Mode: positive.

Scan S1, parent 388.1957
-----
• 212.1277 7 (C11H18NO3+)
• 284.1488 1 (C14H22NO5+)
• 338.1591 6 (C17H24NO6+ (CH6O2 lost))
• 356.1697 13 (C17H26NO7+ (CH4O lost))
• 370.1853 25 (C18H28NO7+ (H2O lost))
• 388.1960 100 (precursor)
-----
Ion formula probably C18H30NO8+. (p = 0.81). tR 0.5 min.

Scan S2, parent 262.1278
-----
• 84.0807 29 (C5H10N+)
• 88.0392 6 (C3H6NO2+)
• 98.0963 8 (C6H12N+)
• 102.0912 6 (C5H12NO+)
• 130.0860 26 (C6H12NO2+)
• 144.1016 9 (C7H14NO2+)
• 216.1228 100 (C10H18NO4+ (CH2O2 lost))
• 262.1285 12 (precursor)
-----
Likely formula C11H19NO6 ([M+H]+, ion C11H20NO6+). Class: Carboxylic acids and derivatives. (p = 0.98). tR 0.5 min.

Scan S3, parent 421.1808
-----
• 82.0652 4 (C5H8N+)
• 84.0806 6 (C5H10N+)
• 100.0755 12 (C5H10NO+)
• 128.0702 100 (C6H10NO2+)
• 139.0861 5 (C7H11N2O+)
• 167.0813 8 (C8H11N2O2+)
• 214.1068 76 (C10H16NO4+)
• 260.1121 48 (C11H18NO6+)
• 271.1281 13 (C12H19N2O5+)
• 403.1694 12 (C17H27N2O9+ (H2O lost))
• 421.1805 69 (precursor)
-----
Ion formula probably C17H29N2O10+. Class: Carboxylic acids and derivatives. (p = 0.81). tR 0.6 min.

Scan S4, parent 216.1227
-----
• 84.0807 100 (C5H10N+)
• 87.0439 10 (C4H7O2+)
• 98.0962 22 (C6H12N+)
• 130.0859 5 (C6H12NO2+ (C4H6O2 lost))
• 144.1015 9 (C7H14NO2+ (C3H4O2 lost))
• 216.1227 65 (precursor)
-----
Composition C10H18NO4+; not identified further. Class: Carboxylic acids and derivatives. (p = 0.99) Possibly an in-source product of S2. tR 0.6 min.

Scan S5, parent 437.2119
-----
• 67.0544 23 (C5H7+)
• 68.0498 6 (C4H6N+)
• 70.0653 6 (C4H8N+)
• 71.0493 7 (C4H7O+)
• 81.0332 5 (C5H5O+)
• 85.0647 21 (C5H9O+)
• 85.0760 5 (C4H9N2+)
• 95.0490 13 (C6H7O+)
• 96.0443 7 (C5H6NO+)
• 110.0597 7 (C6H8NO+)
• 111.0438 5 (C6H7O2+)
• 113.0594 100 (C6H9O2+)
• 114.0544 4 (C5H8NO2+)
• 128.0702 20 (C6H10NO2+)
• 130.0859 14 (C6H12NO2+)
• 144.0652 17 (C6H10NO3+)
• 145.0968 6 (C6H13N2O2+)
• 208.0962 12 (C11H14NO3+)
• 223.1073 26 (C11H15N2O3+)
• 238.1069 6 (C12H16NO4+)
• 241.1176 13 (C11H17N2O4+)
• 253.1173 7
• 256.1169 4 (C12H18NO5+)
• 271.1283 8 (C12H19N2O5+)
• 275.1592 7 (C12H23N2O5+)
• 353.1700 79 (C17H25N2O6+ (CH8O4 lost))
• 383.1809 18 (C18H27N2O7+ (3 H2O lost))
• 401.1906 12 (C18H29N2O8+ (2 H2O lost))
• 419.2014 63 (C18H31N2O9+ (H2O lost))
• 437.2103 47 (precursor)
-----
Level 4: C18H32N2O10 | [M+H]+. tR 0.6 min.

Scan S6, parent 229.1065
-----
• 83.0491 100 (C5H7O+)
• 109.0282 13 (C6H5O2+)
• 111.0438 6 (C6H7O2+)
• 123.0800 5 (C8H11O+)
• 137.0230 6
• 147.0800 5 (C10H11O+ (CH6O4 lost))
• 153.0542 5 (C8H9O3+ (C3H8O2 lost))
• 155.0335 39 (C7H7O4+ (C4H10O lost))
• 165.0907 12 (C10H13O2+ (CH2O2 + H2O lost))
• 171.0647 5 (C8H11O4+ (C3H6O lost))
• 173.0441 17 (C7H9O5+ (C4H8 lost))
• 183.1011 8 (C10H15O3+ (CH2O2 lost))
• 193.0854 21 (C11H13O3+ (2 H2O lost))
• 211.0960 37 (C11H15O4+ (H2O lost))
• 229.1062 57 (precursor)
-----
Likely formula C11H16O5 ([M+H]+, ion C11H17O5+). (p = 1.00). tR 0.6 min.
Chance of each structure for C11H16O5 [M+H]+: CC1(C)CC(=O)C2=C(CC(O)C(O)C2O)O1 (in silico) 0.09; CC1(C)CC(=O)C2=C(O1)C(O)C(O)C(O)C2 (in silico) 0.03; none of these 0.88

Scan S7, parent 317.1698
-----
• 68.0497 15 (C4H6N+)
• 70.0653 8 (C4H8N+)
• 81.0334 3 (C5H5O+)
• 84.0807 3 (C5H10N+)
• 86.0599 24 (C4H8NO+)
• 96.0442 6 (C5H6NO+)
• 98.0962 5 (C6H12N+)
• 99.0438 27 (C5H7O2+)
• 100.0755 3 (C5H10NO+)
• 109.0282 3 (C6H5O2+)
• 113.1071 6 (C6H13N2+)
• 114.0547 7 (C5H8NO2+)
• 127.0386 29 (C6H7O3+)
• 128.0703 25 (C6H10NO2+)
• 146.0808 24 (C6H12NO3+)
• 158.1173 58 (C8H16NO2+)
• 172.0964 10 (C8H14NO3+)
• 173.1281 16 (C8H17N2O2+)
• 191.1385 15 (C8H19N2O3+)
• 257.1489 10 (C12H21N2O4+ (C2H4O2 lost))
• 272.1118 4 (C12H18NO6+ (C2H7N lost))
• 317.1700 100 (precursor)
-----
Likely formula C14H24N2O6 ([M+H]+, ion C14H25N2O6+). Class: Carboxylic acids and derivatives. (p = 0.96). tR 0.8 min.

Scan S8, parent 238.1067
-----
• 132.0805 36 (C9H10N+)
• 192.1014 100 (C11H14NO2+ (CH2O2 lost))
• 238.1054 17 (precursor)
-----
Likely formula C12H15NO4 ([M+H]+, ion C12H16NO4+). Class: Carboxylic acids and derivatives. (p = 0.99). tR 1.0 min.
Chance of each structure for C12H15NO4 [M+H]+: 2-(2-carboxyethylamino)-3-phenylpropanoic acid, O=C(O)CCNC(Cc1ccccc1)C(=O)O (in silico) 0.22; none of these 0.78

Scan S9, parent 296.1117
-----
• 105.0696 4 (C8H9+)
• 132.0804 81 (C9H10N+)
• 178.0859 36 (C10H12NO2+)
• 250.1068 100 (C13H16NO4+ (CH2O2 lost))
• 296.1113 35 (precursor)
-----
Likely formula C14H17NO6 ([M+H]+, ion C14H18NO6+). Class: Carboxylic acids and derivatives. (p = 0.80). tR 1.3 min.

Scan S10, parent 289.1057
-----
• 55.0183 5 (C3H3O+)
• 69.0337 3 (C4H5O+)
• 73.0285 3 (C3H5O2+)
• 90.9764 12
• 99.0915 4
• 113.0594 5 (C6H9O2+)
• 131.0849 3 (C10H11+)
• 133.0642 4 (C9H9O+)
• 143.0857 5 (C11H11+)
• 144.1015 11
• 147.0802 4 (C10H11O+)
• 159.0801 5 (C11H11O+)
• 171.0802 9 (C12H11O+)
• 175.0750 16 (C11H11O2+)
• 177.0538 7 (C10H9O3+)
• 187.0753 7 (C12H11O2+)
• 189.0904 6 (C12H13O2+)
• 195.0644 3 (C10H11O4+ (C6H6O lost))
• 197.0955 4 (C14H13O+ (C2H4O4 lost))
• 199.0747 18 (C13H11O2+ (C3H6O3 lost))
• 201.0902 5 (C13H13O2+ (C3H4O3 lost))
• 205.0855 27 (C12H13O3+ (C4H4O2 lost))
• 215.0697 5 (C13H11O3+ (C3H6O2 lost))
• 217.0853 13 (C13H13O3+ (C3H4O2 lost))
• 220.9342 4
• 225.0906 4 (C15H13O2+ (CH2O2 + H2O lost))
• 229.0859 5 (C14H13O3+ (C2H4O2 lost))
• 233.0796 3 (C13H13O4+ (C3H4O lost))
• 243.0637 4 (C14H11O4+ (C2H6O lost))
• 243.1009 13 (C15H15O3+ (CH2O2 lost))
• 253.0847 8 (C16H13O3+ (2 H2O lost))
• 259.0949 6 (C15H15O4+ (CH2O lost))
• 261.0752 6 (C14H13O5+ (C2H4 lost))
• 261.1117 3 (C15H17O4+ (CO lost))
• 271.0954 22 (C16H15O4+ (H2O lost))
• 289.1058 100 (precursor)
-----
Composition C16H17O5+; not identified further. (p = 0.98). tR 1.4 min.

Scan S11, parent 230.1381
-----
• 87.0439 21 (C4H7O2+)
• 98.0962 79 (C6H12N+)
• 126.0911 3 (C7H12NO+)
• 144.1016 14 (C7H14NO2+ (C4H6O2 lost))
• 174.0756 5 (C7H12NO4+ (C4H8 lost))
• 230.1382 100 (precursor)
-----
Composition C11H20NO4+; not identified further. Class: Carboxylic acids and derivatives. (p = 1.00). tR 1.5 min.

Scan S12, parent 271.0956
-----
• 55.0182 4 (C3H3O+)
• 69.0337 3 (C4H5O+)
• 143.0849 2 (C11H11+)
• 157.0646 2 (C11H9O+)
• 159.0803 3 (C11H11O+)
• 169.0648 3 (C12H9O+)
• 169.1008 3 (C13H13+)
• 171.0801 5 (C12H11O+)
• 173.0596 3 (C11H9O2+ (C5H6O2 lost))
• 175.0752 2 (C11H11O2+ (C5H4O2 lost))
• 179.0849 2 (C14H11+ (C2H4O4 lost))
• 183.0804 3 (C13H11O+ (C3H4O3 lost))
• 185.0592 3 (C12H9O2+ (C4H6O2 lost))
• 185.0957 3 (C13H13O+ (C3H2O3 lost))
• 187.0750 12 (C12H11O2+ (C4H4O2 lost))
• 188.0826 9 (C12H12O2+•)
• 197.0592 3 (C13H9O2+ (C3H6O2 lost))
• 197.0957 9 (C14H13O+ (C2H2O3 lost))
• 199.0750 12 (C13H11O2+ (C3H4O2 lost))
• 201.0911 3 (C13H13O2+ (C3H2O2 lost))
• 209.0958 3 (C15H13O+ (CH2O3 lost))
• 210.0671 3
• 211.0750 3 (C14H11O2+ (C2H4O2 lost))
• 215.0702 4 (C13H11O3+ (C3H4O lost))
• 215.1061 2 (C14H15O2+ (C2O2 lost))
• 225.0562 4
• 225.0905 15 (C15H13O2+ (CH2O2 lost))
• 227.1060 7 (C15H15O2+ (CO2 lost))
• 229.0853 6 (C14H13O3+ (C2H2O lost))
• 238.0622 2
• 241.0854 3 (C15H13O3+ (CH2O lost))
• 243.0646 7 (C14H11O4+ (C2H4 lost))
• 243.1011 11 (C15H15O3+ (CO lost))
• 253.0853 45 (C16H13O3+ (H2O lost))
• 261.0753 2
• 271.0957 100 (precursor)
-----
Composition C16H15O4+; not identified further. (p = 1.00). tR 1.6 min.

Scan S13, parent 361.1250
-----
• 113.0594 1 (C6H9O2+)
• 167.0311 3 (C6H8NaO4+)
• 228.0751 3 (C12H13NaO3+•)
• 311.0881 3
• 325.1044 1
• 329.0986 19 (C16H18NaO6+ (CH4O lost))
• 343.1145 24 (C17H20NaO6+ (H2O lost))
• 361.1251 100 (precursor)
-----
Likely formula C17H22O7 ([M+Na]+, ion C17H22NaO7+). (p = 0.99). tR 1.6 min.

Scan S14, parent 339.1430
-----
• 55.0184 4 (C3H3O+)
• 60.9742 2
• 73.0286 3 (C3H5O2+)
• 82.8656 2
• 85.0289 3 (C4H5O2+)
• 87.0443 15 (C4H7O2+)
• 99.0450 3
• 99.1383 2
• 101.0597 5 (C5H9O2+)
• 105.0696 2 (C8H9+)
• 113.0595 4 (C6H9O2+)
• 114.0630 2
• 119.0855 3 (C9H11+)
• 142.0857 3
• 143.0851 6 (C11H11+)
• 159.0815 4
• 161.0963 6 (C11H13O+)
• 171.0814 5
• 185.9886 3
• 187.1443 3
• 189.0908 21 (C12H13O2+)
• 199.0753 9
• 207.1015 36 (C12H15O3+)
• 217.0855 13 (C13H13O3+)
• 235.0960 18 (C13H15O4+)
• 267.1223 5 (C14H19O5+ (C3H4O2 lost))
• 271.0973 10 (C16H15O4+ (CH8O3 lost))
• 285.1088 3
• 289.1057 9 (C16H17O5+ (CH6O2 lost))
• 298.0664 3
• 303.1228 5 (C17H19O5+ (2 H2O lost))
• 307.1185 13 (C16H19O6+ (CH4O lost))
• 315.8842 4
• 321.1336 11 (C17H21O6+ (H2O lost))
• 339.1438 100 (precursor)
-----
Composition C17H23O7+; not identified further. (p = 0.97). tR 1.6 min.

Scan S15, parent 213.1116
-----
• 83.0491 25 (C5H7O+)
• 95.0489 11 (C6H7O+)
• 111.0438 6 (C6H7O2+)
• 139.0386 7 (C7H7O3+ (C4H10O lost))
• 157.0493 73 (C7H9O4+ (C4H8 lost))
• 177.0906 5 (C11H13O2+ (2 H2O lost))
• 195.1010 17 (C11H15O3+ (H2O lost))
• 213.1116 100 (precursor)
-----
Composition C11H17O4+; not identified further. (p = 1.00). tR 1.6 min.

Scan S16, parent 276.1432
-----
• 87.0440 6 (C4H7O2+)
• 88.0392 60 (C3H6NO2+)
• 98.0962 19 (C6H12N+)
• 144.1016 34 (C7H14NO2+)
• 230.1382 100 (C11H20NO4+ (CH2O2 lost))
• 276.1447 22 (precursor)
-----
Likely formula C12H21NO6 ([M+H]+, ion C12H22NO6+). Class: Carboxylic acids and derivatives. (p = 0.99). tR 1.7 min.

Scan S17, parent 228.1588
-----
• 67.0544 2 (C5H7+)
• 102.0548 1 (C4H8NO2+)
• 109.1009 2 (C8H13+)
• 114.0551 1 (C5H8NO2+)
• 126.1273 3 (C8H16N+)
• 128.0703 1 (C6H10NO2+)
• 154.1223 3 (C9H16NO+ (C3H6O2 lost))
• 182.1170 1 (C10H16NO2+ (C2H6O lost))
• 182.1528 1 (C11H20NO+ (CH2O2 lost))
• 200.1280 2 (C10H18NO3+ (C2H4 lost))
• 200.1639 17 (C11H22NO2+ (CO lost))
• 210.1483 12 (C12H20NO2+ (H2O lost))
• 228.1590 100 (precursor)
-----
Likely formula C12H21NO3 ([M+H]+, ion C12H22NO3+). (p = 0.91). tR 1.8 min.

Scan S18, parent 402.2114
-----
• 97.0281 3 (C5H5O2+)
• 113.0593 3 (C6H9O2+)
• 226.1433 12 (C12H20NO3+)
• 352.1754 8 (C18H26NO6+ (CH6O2 lost))
• 361.1252 13
• 370.1854 4 (C18H28NO7+ (CH4O lost))
• 384.2010 59 (C19H30NO7+ (H2O lost))
• 402.2112 100 (precursor)
-----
Likely formula C19H31NO8 ([M+H]+, ion C19H32NO8+). (p = 0.75). tR 1.8 min.

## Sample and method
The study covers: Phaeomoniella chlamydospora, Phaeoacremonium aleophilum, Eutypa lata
Mass spectrometer: Q Exactive
Material: fungal culture extract
Study: Fungal Siderophores
